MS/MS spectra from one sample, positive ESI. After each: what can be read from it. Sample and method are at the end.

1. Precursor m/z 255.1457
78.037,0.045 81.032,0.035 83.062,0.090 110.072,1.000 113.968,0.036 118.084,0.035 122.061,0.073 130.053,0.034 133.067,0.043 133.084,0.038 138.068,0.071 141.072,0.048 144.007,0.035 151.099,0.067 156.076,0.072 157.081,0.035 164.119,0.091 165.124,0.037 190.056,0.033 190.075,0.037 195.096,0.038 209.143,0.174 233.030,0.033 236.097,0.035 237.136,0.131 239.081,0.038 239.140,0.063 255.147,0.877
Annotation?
C11H19N4O3+; most likely C11H18N4O3 as [M+H]+. No structure assigned. Confidence 0.95. RT = 0.7 min.
Possible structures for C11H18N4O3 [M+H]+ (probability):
  histidyl-dl-valine, CC(C)C(NC(=O)C(N)Cc1cnc[nH]1)C(=O)O, p=19%
  valylhistidine, CC(C)C(N)C(=O)NC(Cc1cnc[nH]1)C(=O)O, p=6%
  CCCC(NC(=O)C(N)Cc1cnc[nH]1)C(=O)O (in silico), p=5%
  none of these, p=70%
Annotated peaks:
  83.062 C4H7N2+
  110.072 C5H8N3+
  122.061 C7H8NO+
  151.099 C7H11N4+
  164.119 C9H14N3+ loss of C2H5NO3
  237.136 C11H17N4O2+ loss of H2O
  255.147 C11H19N4O3+ (precursor)

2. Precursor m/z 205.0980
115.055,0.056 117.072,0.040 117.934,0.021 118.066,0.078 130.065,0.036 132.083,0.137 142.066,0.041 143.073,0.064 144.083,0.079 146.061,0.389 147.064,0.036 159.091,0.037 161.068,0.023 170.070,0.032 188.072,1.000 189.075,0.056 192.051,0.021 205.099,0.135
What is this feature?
[M+H]+ of C11H12N2O2. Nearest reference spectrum Tryptophan, NC(Cc1c[nH]c2ccccc12)C(=O)O; the fit is partial, so an isomer is as likely. The spectrum does not separate it from O=C(O)CNCc1c[nH]c2ccccc12. RT = 0.9 min.
Annotated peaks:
  115.055 C9H7+ loss of C2H6N2O2
  118.066 C8H8N+ loss of C3H5NO2
  130.065 C9H8N+ loss of C2H5NO2
  142.066 C10H8N+ loss of CH5NO2
  144.083 C10H10N+ loss of CH3NO2
  146.061 C9H8NO+ loss of C2H5NO
  188.072 C11H10NO2+ loss of NH3
  205.099 C11H13N2O2+ (precursor)

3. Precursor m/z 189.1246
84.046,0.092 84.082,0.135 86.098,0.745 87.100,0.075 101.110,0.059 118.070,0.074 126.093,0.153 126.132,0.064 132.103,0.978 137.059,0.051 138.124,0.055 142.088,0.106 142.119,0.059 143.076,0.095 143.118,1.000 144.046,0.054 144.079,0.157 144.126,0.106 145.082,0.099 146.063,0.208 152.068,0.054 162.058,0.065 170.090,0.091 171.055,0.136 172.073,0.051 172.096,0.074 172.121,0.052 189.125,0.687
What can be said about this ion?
C8H17N2O3+; most likely C8H16N2O3 as [M+H]+. No structure assigned. Confidence 0.93. RT = 0.6 min.
Possible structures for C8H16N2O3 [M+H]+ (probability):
  Gly-Leu, CC(C)CC(NC(=O)CN)C(=O)O, p=26%
  Gly-Ile, CCC(C)C(NC(=O)CN)C(=O)O, p=5%
  none of these, p=69%
Annotated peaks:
  84.082 C5H10N+
  132.103 C6H14NO2+ loss of C2H3NO
  142.088 C7H12NO2+ loss of CH5NO
  143.118 C7H15N2O+ loss of CH2O2
  189.125 C8H17N2O3+ (precursor)

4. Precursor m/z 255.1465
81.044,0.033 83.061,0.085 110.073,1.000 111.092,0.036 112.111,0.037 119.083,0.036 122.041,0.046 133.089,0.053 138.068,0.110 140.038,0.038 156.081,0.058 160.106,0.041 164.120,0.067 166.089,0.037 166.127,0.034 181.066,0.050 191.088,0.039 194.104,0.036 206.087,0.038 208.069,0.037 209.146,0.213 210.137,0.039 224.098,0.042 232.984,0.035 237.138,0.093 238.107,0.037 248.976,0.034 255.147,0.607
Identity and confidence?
C11H19N4O3+; most likely C11H18N4O3 as [M+H]+. No structure assigned. Confidence 0.95. RT = 0.7 min.
Possible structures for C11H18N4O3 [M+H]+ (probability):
  histidyl-dl-valine, CC(C)C(NC(=O)C(N)Cc1cnc[nH]1)C(=O)O, p=14%
  valylhistidine, CC(C)C(N)C(=O)NC(Cc1cnc[nH]1)C(=O)O, p=4%
  none of these, p=82%
Annotated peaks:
  83.061 C4H7N2+
  110.073 C5H8N3+
  138.068 C8H10O2+•
  164.120 C9H14N3+ loss of C2H5NO3
  255.147 C11H19N4O3+ (precursor)

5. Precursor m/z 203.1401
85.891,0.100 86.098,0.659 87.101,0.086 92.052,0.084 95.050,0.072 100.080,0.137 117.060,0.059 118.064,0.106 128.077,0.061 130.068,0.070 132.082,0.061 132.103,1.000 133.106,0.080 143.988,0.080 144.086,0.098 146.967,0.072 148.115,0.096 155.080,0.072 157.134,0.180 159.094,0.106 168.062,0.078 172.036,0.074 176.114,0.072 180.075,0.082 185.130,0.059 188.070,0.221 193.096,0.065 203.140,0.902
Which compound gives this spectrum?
C9H19N2O3+; most likely C9H18N2O3 as [M+H]+. No structure assigned. Likely class: Carboxylic acids and derivatives. Confidence 0.99. RT = 0.6 min.
Possible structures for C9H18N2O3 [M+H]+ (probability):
  Ala-Leu, CC(C)CC(NC(=O)C(C)N)C(=O)O, p=35%
  Ala-Ile, CCC(C)C(NC(=O)C(C)N)C(=O)O, p=20%
  H-Beta-Ala-Leu-OH, CC(C)CC(NC(=O)CCN)C(=O)O, p=5%
  none of these, p=40%
Annotated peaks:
  86.098 C5H12N+
  95.050 C6H7O+
  132.082 C9H10N+ loss of H9NO3
  132.103 C6H14NO2+ loss of C3H5NO
  157.134 C8H17N2O+ loss of CH2O2
  185.130 C9H17N2O2+ loss of H2O
  203.140 C9H19N2O3+ (precursor)

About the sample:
Source: Homo sapiens
Mass spectrometer: maXis
Preparation in this study: Fecal extracts analysed by untargeted LC-MS/MS on a Bruker maXis qTOF mass spectrometer.
This injection: plant types per week: fewer than 5; material: feces; method: maXis qTOF LC-MS/MS
Title: Feature-Based Molecular Networking Workshop - American Gut subset with metadata for plant consumption
